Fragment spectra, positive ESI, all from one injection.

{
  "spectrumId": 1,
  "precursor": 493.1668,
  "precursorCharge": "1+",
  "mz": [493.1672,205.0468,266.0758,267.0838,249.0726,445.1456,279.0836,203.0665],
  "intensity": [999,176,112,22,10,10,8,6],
  "ann": ["C22H30NaO11+ (precursor)","C9H10NaO4+","C11H15NaO6+•","C11H16NaO6+","C11H14NaO5+","","C12H16NaO6+",""]
}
C22H30NaO11+; most likely C22H30O11 as [M+Na]+. No structure assigned. Confidence 0.98. Observed at 213 s.
Structure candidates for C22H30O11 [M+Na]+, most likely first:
- COc1cc(C(O)C(CO)Oc2c(OC)cc(C(O)C(O)CO)cc2OC)cc(OC)c1O (in silico): 0.18
- not listed: 0.82

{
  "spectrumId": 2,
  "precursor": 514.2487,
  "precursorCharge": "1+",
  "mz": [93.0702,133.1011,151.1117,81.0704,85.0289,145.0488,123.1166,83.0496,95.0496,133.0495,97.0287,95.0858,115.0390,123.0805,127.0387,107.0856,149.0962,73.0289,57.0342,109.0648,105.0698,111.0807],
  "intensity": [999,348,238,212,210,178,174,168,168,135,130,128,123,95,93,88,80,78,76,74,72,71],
  "ann": ["C7H9+","C10H13+","C10H15O+","C6H9+","C4H5O2+","C6H9O4+","C9H15+","C5H7O+","C6H7O+","C5H9O4+","C5H5O2+","C7H11+","C5H7O3+","C8H11O+","C6H7O3+","C8H11+","C10H13O+","C3H5O2+","C3H5O+","C7H9O+","C8H9+","C7H11O+"]
}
C21H40NO13+; most likely C21H36O13 as [M+NH4]+. No structure assigned. Confidence 0.99. Observed at 216 s.

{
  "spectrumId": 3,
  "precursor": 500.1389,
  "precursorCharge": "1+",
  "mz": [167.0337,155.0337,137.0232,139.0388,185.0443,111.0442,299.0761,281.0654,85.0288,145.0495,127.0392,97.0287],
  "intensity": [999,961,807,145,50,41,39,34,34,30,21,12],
  "ann": ["C8H7O4+","C7H7O4+","C7H5O3+","C7H7O3+","C8H9O5+","C6H7O2+","","","","","",""]
}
C21H26NO13+; most likely C21H22O13 as [M+NH4]+. No structure assigned. Confidence 0.99. Observed at 227 s.
Structure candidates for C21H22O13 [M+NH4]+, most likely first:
- O=C(O)Cc1c(O)cc(OC2OC(CO)C(O)C(O)C2O)cc1OC(=O)c1ccc(O)c(O)c1: 0.15
- O=C(O)Cc1c(O)cc(O)cc1OC1OC(COC(=O)c2ccc(O)c(O)c2)C(O)C(O)C1O (in silico): 0.04
- not listed: 0.81

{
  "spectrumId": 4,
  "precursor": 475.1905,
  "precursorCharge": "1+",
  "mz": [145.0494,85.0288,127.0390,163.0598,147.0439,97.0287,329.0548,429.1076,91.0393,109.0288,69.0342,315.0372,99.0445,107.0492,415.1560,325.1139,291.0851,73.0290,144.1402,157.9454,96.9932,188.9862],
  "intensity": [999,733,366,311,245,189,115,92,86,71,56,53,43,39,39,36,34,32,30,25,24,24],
  "ann": ["C6H9O4+","C4H5O2+","C6H7O3+","C6H11O5+","","C5H5O2+","","","C3H7O3+","C6H5O2+","C4H5O+","","C5H7O2+","C7H7O+","","C12H21O10+","","C3H5O2+","","","",""]
}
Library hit: amygdalin; C20H27NO11; [M+NH4]+; N#CC(OC1OC(COC2OC(CO)C(O)C(O)C2O)C(O)C(O)C1O)c1ccccc1. A positional isomer or stereoisomer could give the same spectrum. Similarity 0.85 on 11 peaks. Observed at 228 s.

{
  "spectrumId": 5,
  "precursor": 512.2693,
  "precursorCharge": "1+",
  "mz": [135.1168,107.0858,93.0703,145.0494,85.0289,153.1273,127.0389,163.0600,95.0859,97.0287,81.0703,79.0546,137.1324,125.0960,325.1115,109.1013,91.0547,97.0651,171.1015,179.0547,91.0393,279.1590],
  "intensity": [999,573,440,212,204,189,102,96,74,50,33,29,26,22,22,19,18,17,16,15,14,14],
  "ann": ["C10H15+","C8H11+","C7H9+","C6H9O4+","C4H5O2+","C10H17O+","C6H7O3+","C6H11O5+","C7H11+","C5H5O2+","","","","","","","","","","","",""]
}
C22H42NO12+; most likely C22H38O12 as [M+NH4]+. No structure assigned. Confidence 0.99. Observed at 233 s.

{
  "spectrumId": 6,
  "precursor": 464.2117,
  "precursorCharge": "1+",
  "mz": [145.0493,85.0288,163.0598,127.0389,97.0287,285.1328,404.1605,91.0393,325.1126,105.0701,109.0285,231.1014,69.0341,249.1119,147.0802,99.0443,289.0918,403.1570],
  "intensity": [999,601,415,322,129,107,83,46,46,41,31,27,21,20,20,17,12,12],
  "ann": ["C6H9O4+","C4H5O2+","C6H11O5+","C6H7O3+","C5H5O2+","C14H21O6+","","C3H7O3+","C12H21O10+","C8H9+","","","","","","","",""]
}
C20H34NO11+; most likely C20H30O11 as [M+NH4]+. No structure assigned. Confidence 1.00. Observed at 235 s.
Structure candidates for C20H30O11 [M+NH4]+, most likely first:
- OCC1OC(OCC2OC(OCCc3ccccc3)C(O)C(O)C2O)C(O)C(O)C1O: 0.13
- Phenethyl sophoroside, OCC1OC(OC2C(OCCc3ccccc3)OC(CO)C(O)C2O)C(O)C(O)C1O: 0.07
- not listed: 0.80

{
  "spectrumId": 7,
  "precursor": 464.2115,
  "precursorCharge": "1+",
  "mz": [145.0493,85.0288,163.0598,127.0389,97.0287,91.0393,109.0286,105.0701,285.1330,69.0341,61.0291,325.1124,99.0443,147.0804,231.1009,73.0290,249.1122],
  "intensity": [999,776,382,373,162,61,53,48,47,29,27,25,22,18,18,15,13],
  "ann": ["C6H9O4+","C4H5O2+","C6H11O5+","C6H7O3+","C5H5O2+","C3H7O3+","C6H5O2+","C8H9+","C14H21O6+","","","","","","","",""]
}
C20H34NO11+; most likely C20H30O11 as [M+NH4]+. No structure assigned. Confidence 1.00. Observed at 236 s.
Structure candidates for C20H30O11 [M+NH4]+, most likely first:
- OCC1OC(OCC2OC(OCCc3ccccc3)C(O)C(O)C2O)C(O)C(O)C1O: 0.13
- Phenethyl sophoroside, OCC1OC(OC2C(OCCc3ccccc3)OC(CO)C(O)C2O)C(O)C(O)C1O: 0.07
- not listed: 0.80

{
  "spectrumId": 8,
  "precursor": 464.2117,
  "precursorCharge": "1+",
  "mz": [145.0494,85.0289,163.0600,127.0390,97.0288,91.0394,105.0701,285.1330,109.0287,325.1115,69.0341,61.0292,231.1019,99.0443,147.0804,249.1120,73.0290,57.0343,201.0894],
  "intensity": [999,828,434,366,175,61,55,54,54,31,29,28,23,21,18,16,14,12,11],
  "ann": ["C6H9O4+","C4H5O2+","C6H11O5+","C6H7O3+","C5H5O2+","C3H7O3+","C8H9+","C14H21O6+","C6H5O2+","","","","","","","","","",""]
}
C20H34NO11+; most likely C20H30O11 as [M+NH4]+. No structure assigned. Class: Organooxygen compounds. Confidence 1.00. Observed at 237 s.
Structure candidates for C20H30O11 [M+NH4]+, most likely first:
- OCC1OC(OCC2OC(OCCc3ccccc3)C(O)C(O)C2O)C(O)C(O)C1O: 0.13
- Phenethyl sophoroside, OCC1OC(OC2C(OCCc3ccccc3)OC(CO)C(O)C2O)C(O)C(O)C1O: 0.07
- not listed: 0.80

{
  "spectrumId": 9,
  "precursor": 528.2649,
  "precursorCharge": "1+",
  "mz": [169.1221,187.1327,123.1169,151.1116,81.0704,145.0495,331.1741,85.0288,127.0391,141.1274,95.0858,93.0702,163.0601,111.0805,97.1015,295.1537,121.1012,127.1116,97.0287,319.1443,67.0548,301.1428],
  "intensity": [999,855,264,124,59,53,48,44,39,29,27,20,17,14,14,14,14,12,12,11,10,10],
  "ann": ["C10H17O2+","C10H19O3+","C9H15+","C10H15O+","C6H9+","C6H9O4+","","C4H5O2+","","","","","","","","","","","","","",""]
}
C22H42NO13+; most likely C22H38O13 as [M+NH4]+. No structure assigned. Confidence 0.99. Observed at 242 s.

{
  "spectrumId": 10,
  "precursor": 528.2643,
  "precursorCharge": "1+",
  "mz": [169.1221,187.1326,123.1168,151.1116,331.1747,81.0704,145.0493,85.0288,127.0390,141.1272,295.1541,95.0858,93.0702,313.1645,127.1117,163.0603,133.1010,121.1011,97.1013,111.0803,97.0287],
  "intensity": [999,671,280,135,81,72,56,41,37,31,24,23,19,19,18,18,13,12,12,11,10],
  "ann": ["C10H17O2+","C10H19O3+","C9H15+","C10H15O+","C16H27O7+","C6H9+","C6H9O4+","C4H5O2+","","","","","","","","","","","","",""]
}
C22H42NO13+; most likely C22H38O13 as [M+NH4]+. No structure assigned. Confidence 0.99. Observed at 243 s.

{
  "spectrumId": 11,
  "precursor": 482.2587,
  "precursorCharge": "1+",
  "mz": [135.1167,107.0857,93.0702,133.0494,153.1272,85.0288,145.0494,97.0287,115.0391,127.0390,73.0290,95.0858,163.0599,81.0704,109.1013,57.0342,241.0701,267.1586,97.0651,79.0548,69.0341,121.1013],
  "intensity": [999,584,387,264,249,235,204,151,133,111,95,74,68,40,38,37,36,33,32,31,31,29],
  "ann": ["C10H15+","C8H11+","C7H9+","C5H9O4+","C10H17O+","C4H5O2+","C6H9O4+","C5H5O2+","C5H7O3+","C6H7O3+","C3H5O2+","","C6H11O5+","","","C3H5O+","C11H13O6+","","C6H9O+","C6H7+","C4H5O+",""]
}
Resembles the [M+NH4]+ spectrum of [(1S,5R)-6,6-Dimethylbicyclo[3.1.1]hept-2-en-2-yl]methyl 6-O-alpha-L-arabinopyranosyl-beta-D-glucopyranoside (CC1(C)C2CC=C(COC3OC(COC4OCC(O)C(O)C4O)C(O)C(O)C3O)C1C2, m/z 464.2490); the precursor differs by +H2O. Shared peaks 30, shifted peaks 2. Ion formula C21H40NO11+. The scaffold is a hypothesis. Observed at 243 s.

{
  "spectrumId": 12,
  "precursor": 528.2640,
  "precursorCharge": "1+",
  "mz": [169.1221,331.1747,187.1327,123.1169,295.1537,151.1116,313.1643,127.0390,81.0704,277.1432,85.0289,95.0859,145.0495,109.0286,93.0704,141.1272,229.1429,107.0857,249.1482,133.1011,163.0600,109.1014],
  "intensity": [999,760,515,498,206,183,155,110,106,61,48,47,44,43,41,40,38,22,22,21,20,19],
  "ann": ["C10H17O2+","C16H27O7+","C10H19O3+","C9H15+","","C10H15O+","","C6H7O3+","C6H9+","C16H21O4+","C4H5O2+","C7H11+","C6H9O4+","C6H5O2+","C7H9+","C9H17O+","","","","","",""]
}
C22H42NO13+; most likely C22H38O13 as [M+NH4]+. No structure assigned. Confidence 0.99. Observed at 244 s.
Structure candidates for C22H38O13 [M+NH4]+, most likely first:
- CC(=CCCC(C)CCO)C(=O)OCC1OC(OC2OC(CO)C(O)C(O)C2O)C(O)C(O)C1O (in silico): 0.11
- not listed: 0.89

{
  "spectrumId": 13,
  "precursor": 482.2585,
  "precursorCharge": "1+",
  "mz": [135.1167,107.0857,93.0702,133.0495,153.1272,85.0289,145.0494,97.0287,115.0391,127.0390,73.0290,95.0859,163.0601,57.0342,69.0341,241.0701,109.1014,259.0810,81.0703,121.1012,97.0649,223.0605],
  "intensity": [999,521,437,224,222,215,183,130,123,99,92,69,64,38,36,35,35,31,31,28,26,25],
  "ann": ["C10H15+","C8H11+","C7H9+","C5H9O4+","C10H17O+","C4H5O2+","C6H9O4+","C5H5O2+","C5H7O3+","C6H7O3+","","C7H11+","C6H11O5+","C3H5O+","C4H5O+","C11H13O6+","C8H13+","C11H15O7+","C6H9+","C9H13+","",""]
}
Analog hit: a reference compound | CC(O)C=CC1C(C)CC(OC2OC(COC3OCC(O)(CO)C3O)C(O)C(O)C2O)CC1(C)C | [M+NH4]+ | delta -42.0470 | -C3H6. 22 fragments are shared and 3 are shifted. Likely C21H36O11, observed as [M+NH4]+. Treat the relationship as a lead only. Observed at 244 s.

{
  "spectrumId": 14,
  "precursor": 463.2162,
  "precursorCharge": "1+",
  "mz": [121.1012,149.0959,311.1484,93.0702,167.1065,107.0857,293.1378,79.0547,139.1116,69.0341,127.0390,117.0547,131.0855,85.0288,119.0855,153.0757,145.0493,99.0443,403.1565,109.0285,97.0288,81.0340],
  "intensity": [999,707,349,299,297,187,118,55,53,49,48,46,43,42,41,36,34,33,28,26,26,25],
  "ann": ["C9H13+","C10H13O+","C16H23O6+","C7H9+","C10H15O2+","C8H11+","","C6H7+","C9H15O+","C4H5O+","C6H7O3+","C5H9O3+","C10H11+","C4H5O2+","C9H11+","","","","","","",""]
}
Ion formula C21H35O11+; adduct and structure open. Confidence 0.96. Observed at 246 s.

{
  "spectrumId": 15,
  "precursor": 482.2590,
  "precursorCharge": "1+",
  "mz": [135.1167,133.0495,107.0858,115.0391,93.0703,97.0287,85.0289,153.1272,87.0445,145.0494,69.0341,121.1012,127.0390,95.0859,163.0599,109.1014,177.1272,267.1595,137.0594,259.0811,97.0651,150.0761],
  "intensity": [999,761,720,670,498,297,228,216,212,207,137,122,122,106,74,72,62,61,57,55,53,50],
  "ann": ["C10H15+","C5H9O4+","C8H11+","C5H7O3+","C7H9+","C5H5O2+","C4H5O2+","C10H17O+","C4H7O2+","C6H9O4+","C4H5O+","C9H13+","C6H7O3+","C7H11+","C6H11O5+","C8H13+","C12H17O+","","C8H9O2+","C11H15O7+","C6H9O+","C5H12NO4+"]
}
C21H40NO11+; most likely C21H36O11 as [M+NH4]+. No structure assigned. Confidence 0.99. Observed at 248 s.

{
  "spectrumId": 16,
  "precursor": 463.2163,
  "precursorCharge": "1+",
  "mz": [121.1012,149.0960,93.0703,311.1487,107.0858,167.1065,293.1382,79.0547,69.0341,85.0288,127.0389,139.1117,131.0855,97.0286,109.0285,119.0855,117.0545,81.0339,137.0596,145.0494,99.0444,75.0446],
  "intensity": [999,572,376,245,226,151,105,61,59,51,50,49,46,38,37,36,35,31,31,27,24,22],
  "ann": ["C9H13+","C10H13O+","C7H9+","C16H23O6+","C8H11+","C10H15O2+","","C6H7+","C4H5O+","C4H5O2+","C6H7O3+","C9H15O+","C10H11+","","","","","","","","",""]
}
Ion formula C21H35O11+; adduct and structure open. Confidence 0.96. Observed at 248 s.

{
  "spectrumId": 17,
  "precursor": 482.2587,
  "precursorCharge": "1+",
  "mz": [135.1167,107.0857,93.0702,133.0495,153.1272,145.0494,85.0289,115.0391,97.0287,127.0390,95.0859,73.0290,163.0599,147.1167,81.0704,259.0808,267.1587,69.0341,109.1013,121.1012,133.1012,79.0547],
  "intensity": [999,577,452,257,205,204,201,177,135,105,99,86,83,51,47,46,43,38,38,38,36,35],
  "ann": ["C10H15+","C8H11+","C7H9+","C5H9O4+","C10H17O+","C6H9O4+","C4H5O2+","C5H7O3+","C5H5O2+","C6H7O3+","C7H11+","C3H5O2+","C6H11O5+","C11H15+","C6H9+","C11H15O7+","","","","","",""]
}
C21H40NO11+; most likely C21H36O11 as [M+NH4]+. No structure assigned. Confidence 1.00. Observed at 249 s.

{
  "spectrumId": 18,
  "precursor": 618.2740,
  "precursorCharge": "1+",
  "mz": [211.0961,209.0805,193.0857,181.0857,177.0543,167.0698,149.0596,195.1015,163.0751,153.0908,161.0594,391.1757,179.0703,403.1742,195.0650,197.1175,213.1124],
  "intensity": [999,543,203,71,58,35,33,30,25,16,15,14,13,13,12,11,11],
  "ann": ["C11H15O4+","C11H13O4+","C11H13O3+","C10H13O3+","C10H9O3+","","","","","","","","","","","",""]
}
C28H44NO14+; most likely C28H40O14 as [M+NH4]+. No structure assigned. Confidence 1.00. Observed at 250 s.
Structure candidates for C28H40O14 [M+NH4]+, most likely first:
- COc1cc(C(OC2OC(CO)C(O)C(O)C2O)C(CO)Oc2c(OC)cc(CCCO)cc2OC)cc(OC)c1O (in silico): 0.06
- COc1cc(CCCO)cc(OC)c1OC(CO)C(O)c1cc(OC)c(OC2OC(CO)C(O)C(O)C2O)c(OC)c1 (in silico): 0.04
- COc1cc(C(O)C(COC2OC(CO)C(O)C(O)C2O)Oc2c(OC)cc(CCCO)cc2OC)cc(OC)c1O (in silico): 0.03
- not listed: 0.87

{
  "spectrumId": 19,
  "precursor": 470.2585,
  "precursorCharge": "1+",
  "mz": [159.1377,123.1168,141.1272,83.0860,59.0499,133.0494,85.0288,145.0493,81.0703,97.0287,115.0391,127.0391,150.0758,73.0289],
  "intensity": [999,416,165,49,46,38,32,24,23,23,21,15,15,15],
  "ann": ["C9H19O2+","C9H15+","C9H17O+","C6H11+","C3H7O+","","","","","","","","",""]
}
C20H40NO11+; most likely C20H36O11 as [M+NH4]+. No structure assigned. Confidence 0.99. Observed at 251 s.

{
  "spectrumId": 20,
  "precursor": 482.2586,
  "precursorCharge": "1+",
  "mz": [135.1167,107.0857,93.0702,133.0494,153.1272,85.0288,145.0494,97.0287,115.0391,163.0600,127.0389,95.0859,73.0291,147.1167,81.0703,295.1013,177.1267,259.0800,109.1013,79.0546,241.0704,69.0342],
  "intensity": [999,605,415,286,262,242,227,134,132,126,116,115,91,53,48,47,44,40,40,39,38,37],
  "ann": ["C10H15+","C8H11+","C7H9+","C5H9O4+","C10H17O+","C4H5O2+","C6H9O4+","C5H5O2+","C5H7O3+","C6H11O5+","C6H7O3+","C7H11+","C3H5O2+","C11H15+","C6H9+","","C12H17O+","","","","",""]
}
C21H40NO11+; most likely C21H36O11 as [M+NH4]+. No structure assigned. Confidence 0.99. Observed at 251 s.

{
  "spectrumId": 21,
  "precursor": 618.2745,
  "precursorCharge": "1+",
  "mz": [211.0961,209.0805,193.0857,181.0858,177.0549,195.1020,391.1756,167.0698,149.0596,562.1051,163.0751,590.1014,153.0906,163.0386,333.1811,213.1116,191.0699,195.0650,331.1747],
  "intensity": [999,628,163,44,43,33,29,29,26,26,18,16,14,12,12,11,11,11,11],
  "ann": ["C11H15O4+","C11H13O4+","C11H13O3+","C10H13O3+","C10H9O3+","","","","","","","","","","","","","",""]
}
C28H44NO14+; most likely C28H40O14 as [M+NH4]+. No structure assigned. Class: Lignan glycosides. Confidence 1.00. Observed at 252 s.
Structure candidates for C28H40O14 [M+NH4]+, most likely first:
- COc1cc(C(OC2OC(CO)C(O)C(O)C2O)C(CO)Oc2c(OC)cc(CCCO)cc2OC)cc(OC)c1O (in silico): 0.06
- COc1cc(CCCO)cc(OC)c1OC(CO)C(O)c1cc(OC)c(OC2OC(CO)C(O)C(O)C2O)c(OC)c1 (in silico): 0.04
- COc1cc(C(O)C(COC2OC(CO)C(O)C(O)C2O)Oc2c(OC)cc(CCCO)cc2OC)cc(OC)c1O (in silico): 0.03
- not listed: 0.87

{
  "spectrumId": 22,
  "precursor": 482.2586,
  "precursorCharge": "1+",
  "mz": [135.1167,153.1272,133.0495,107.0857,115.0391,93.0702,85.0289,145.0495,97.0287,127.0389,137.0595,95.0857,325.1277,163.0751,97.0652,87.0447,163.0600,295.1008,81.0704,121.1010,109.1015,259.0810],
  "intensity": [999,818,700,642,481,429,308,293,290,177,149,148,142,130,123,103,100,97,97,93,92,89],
  "ann": ["C10H15+","C10H17O+","C5H9O4+","C8H11+","C5H7O3+","C7H9+","C4H5O2+","C6H9O4+","C5H5O2+","C6H7O3+","C8H9O2+","C7H11+","","C10H11O2+","C6H9O+","C4H7O2+","C6H11O5+","","C6H9+","C9H13+","C8H13+","C11H15O7+"]
}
C21H40NO11+; most likely C21H36O11 as [M+NH4]+. No structure assigned. Confidence 0.96. Observed at 253 s.

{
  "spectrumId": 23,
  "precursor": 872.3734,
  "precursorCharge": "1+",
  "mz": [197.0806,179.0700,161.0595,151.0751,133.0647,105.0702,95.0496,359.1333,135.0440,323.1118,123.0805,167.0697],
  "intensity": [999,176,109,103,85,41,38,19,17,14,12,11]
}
Not annotated. Observed at 254 s.

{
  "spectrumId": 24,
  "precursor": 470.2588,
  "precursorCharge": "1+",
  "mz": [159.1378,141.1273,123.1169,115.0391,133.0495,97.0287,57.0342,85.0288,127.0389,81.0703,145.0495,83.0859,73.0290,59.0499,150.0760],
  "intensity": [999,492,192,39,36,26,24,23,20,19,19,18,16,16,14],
  "ann": ["C9H19O2+","C9H17O+","C9H15+","","","","","","","","","","","",""]
}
C20H40NO11+; most likely C20H36O11 as [M+NH4]+. No structure assigned. Confidence 0.99. Observed at 255 s.

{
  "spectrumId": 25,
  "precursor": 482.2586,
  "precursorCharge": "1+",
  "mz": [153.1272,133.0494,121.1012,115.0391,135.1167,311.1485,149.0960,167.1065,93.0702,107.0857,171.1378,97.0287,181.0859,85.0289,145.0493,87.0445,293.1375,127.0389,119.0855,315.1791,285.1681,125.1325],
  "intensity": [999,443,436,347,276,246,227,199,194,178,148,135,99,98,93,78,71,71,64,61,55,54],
  "ann": ["C10H17O+","C5H9O4+","C9H13+","C5H7O3+","C10H15+","","C10H13O+","C10H15O2+","C7H9+","C8H11+","C10H19O2+","C5H5O2+","C10H13O3+","C4H5O2+","C6H9O4+","C4H7O2+","","C6H7O3+","C9H11+","","","C9H17+"]
}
C21H40NO11+; most likely C21H36O11 as [M+NH4]+. No structure assigned. Confidence 0.95. Observed at 258 s.

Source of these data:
Organism or sample type: Viburnum dentatum
MS platform: Orbitrap Fusion
This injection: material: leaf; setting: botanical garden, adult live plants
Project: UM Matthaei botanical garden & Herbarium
Tags: Plant peptides
Repository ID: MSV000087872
